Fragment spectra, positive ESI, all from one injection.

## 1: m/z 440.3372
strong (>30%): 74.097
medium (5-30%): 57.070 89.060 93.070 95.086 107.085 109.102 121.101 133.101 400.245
Ion formula C25H46NO5+; adduct and structure open. Confidence 0.94. RT 9.0 min.
Peaks:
- 109.102: C8H13+
- 107.085: C8H11+
- 95.086: C7H11+
- 93.070: C7H9+
- 57.070: C4H9+

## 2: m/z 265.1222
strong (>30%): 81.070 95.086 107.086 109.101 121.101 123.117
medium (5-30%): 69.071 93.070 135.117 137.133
Best ion formula, uncertain: C18H17O2+. Confidence 0.86. RT 9.2 min.
Peaks:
- 107.086: C8H11+
- 95.086: C7H11+
- 93.070: C7H9+
- 81.070: C6H9+
- 69.071: C5H9+

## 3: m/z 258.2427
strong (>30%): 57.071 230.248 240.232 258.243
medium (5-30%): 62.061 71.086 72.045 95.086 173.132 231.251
Ion formula C15H32NO2+; adduct and structure open. Confidence 0.98. RT 9.1 min.
Peaks:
- 258.243: precursor
- 240.232: C15H30NO+
- 230.248: C14H32NO+
- 95.086: C7H11+
- 72.045: C3H6NO+
- 71.086: C5H11+
- 62.061: C2H8NO+
- 57.071: C4H9+

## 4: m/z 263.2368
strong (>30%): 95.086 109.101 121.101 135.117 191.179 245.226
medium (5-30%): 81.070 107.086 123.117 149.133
Ion formula C18H31O+; adduct and structure open. Confidence 1.00. RT 9.2 min.
Peaks:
- 245.226: C18H29+
- 191.179: C14H23+
- 149.133: C11H17+
- 135.117: C10H15+
- 123.117: C9H15+
- 109.101: C8H13+
- 107.086: C8H11+
- 95.086: C7H11+
- 81.070: C6H9+

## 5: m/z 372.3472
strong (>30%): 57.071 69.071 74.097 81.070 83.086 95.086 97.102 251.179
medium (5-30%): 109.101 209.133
Ion formula C22H46NO3+; adduct and structure open. Confidence 0.99. RT 9.2 min.
Peaks:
- 109.101: C8H13+
- 97.102: C7H13+
- 95.086: C7H11+
- 83.086: C6H11+
- 81.070: C6H9+
- 69.071: C5H9+
- 57.071: C4H9+

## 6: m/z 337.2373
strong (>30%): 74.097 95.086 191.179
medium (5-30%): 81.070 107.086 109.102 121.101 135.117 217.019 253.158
Likely formula C20H32O4 ([M+H]+, ion C20H33O4+). Confidence 0.93. RT 9.1 min.
Peaks:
- 191.179: C14H23+
- 135.117: C10H15+
- 109.102: C8H13+
- 107.086: C8H11+
- 95.086: C7H11+
- 81.070: C6H9+

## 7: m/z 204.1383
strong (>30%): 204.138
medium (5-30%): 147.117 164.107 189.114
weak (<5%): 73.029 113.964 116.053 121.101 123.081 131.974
Ion formula C13H18NO+; adduct and structure open. Confidence 0.90. RT 8.9 min.
Peaks:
- 204.138: precursor
- 189.114: C12H15NO+•
- 164.107: C10H14NO+
- 147.117: C11H15+
- 123.081: C8H11O+

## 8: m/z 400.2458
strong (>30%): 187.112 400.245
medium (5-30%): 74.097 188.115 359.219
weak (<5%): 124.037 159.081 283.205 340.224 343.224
Ion formula C22H35NNaO4+; adduct and structure open. This ion alone may not settle the call. Confidence 0.98. RT 9.0 min.
Peaks:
- 400.245: precursor
- 359.219: C20H32NaO4+
- 343.224: C20H32NaO3+
- 340.224: C20H31NNaO2+
- 283.205: C20H27O+
- 187.112: C13H15O+
- 159.081: C11H11O+
- 124.037: C4H7NNaO2+
- 74.097: C4H12N+

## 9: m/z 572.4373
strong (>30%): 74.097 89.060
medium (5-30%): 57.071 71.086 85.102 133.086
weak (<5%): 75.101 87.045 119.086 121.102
Ion formula C28H62NO10+; adduct and structure open. Likely class: Organooxygen compounds. Confidence 1.00. RT 8.9 min.
Peaks:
- 89.060: C4H9O2+
- 85.102: C6H13+
- 71.086: C5H11+
- 57.071: C4H9+

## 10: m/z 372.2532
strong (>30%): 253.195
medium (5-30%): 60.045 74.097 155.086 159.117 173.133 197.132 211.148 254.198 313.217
Likely formula C23H33NO3 ([M+H]+, ion C23H34NO3+). Likely class: Prenol lipids. Confidence 0.92. RT 9.0 min.
Structure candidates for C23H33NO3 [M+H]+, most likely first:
- COC(=O)C1(C)CCCC2(C)c3ccc(C(C)C)cc3C(NC(C)=O)CC12 (in silico), p=12%
- none of these, p=88%
Peaks:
- 313.217: C21H29O2+
- 253.195: C19H25+
- 211.148: C16H19+
- 197.132: C15H17+
- 173.133: C13H17+
- 159.117: C12H15+
- 155.086: C12H11+
- 74.097: C4H12N+
- 60.045: C2H6NO+

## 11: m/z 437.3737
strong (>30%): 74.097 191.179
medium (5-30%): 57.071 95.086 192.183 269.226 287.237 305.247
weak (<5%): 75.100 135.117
Ion formula C26H49N2O3+; adduct and structure open. This ion alone may not settle the call. Confidence 0.92. RT 9.2 min.
Peaks:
- 305.247: C20H33O2+
- 191.179: C14H23+
- 135.117: C10H15+
- 95.086: C7H11+
- 74.097: C4H12N+
- 57.071: C4H9+

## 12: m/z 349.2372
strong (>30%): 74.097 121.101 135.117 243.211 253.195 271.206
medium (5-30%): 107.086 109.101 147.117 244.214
Ion formula C21H33O4+; adduct and structure open. Confidence 1.00. RT 9.2 min.
Peaks:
- 271.206: C19H27O+
- 253.195: C19H25+
- 243.211: C18H27+
- 147.117: C11H15+
- 135.117: C10H15+
- 109.101: C8H13+
- 107.086: C8H11+

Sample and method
Source given for the study: environmental samples
Acquired on: Q Exactive HF
Preparation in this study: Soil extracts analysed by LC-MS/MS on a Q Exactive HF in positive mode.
This injection: setting: forest; material: forest soil; method: positive mode LC-MS/MS, Q Exactive HF
Study: Tuebingen Forest Soil Meta-Metabolome
Tags: Soil, Meta-Metabolome
Repository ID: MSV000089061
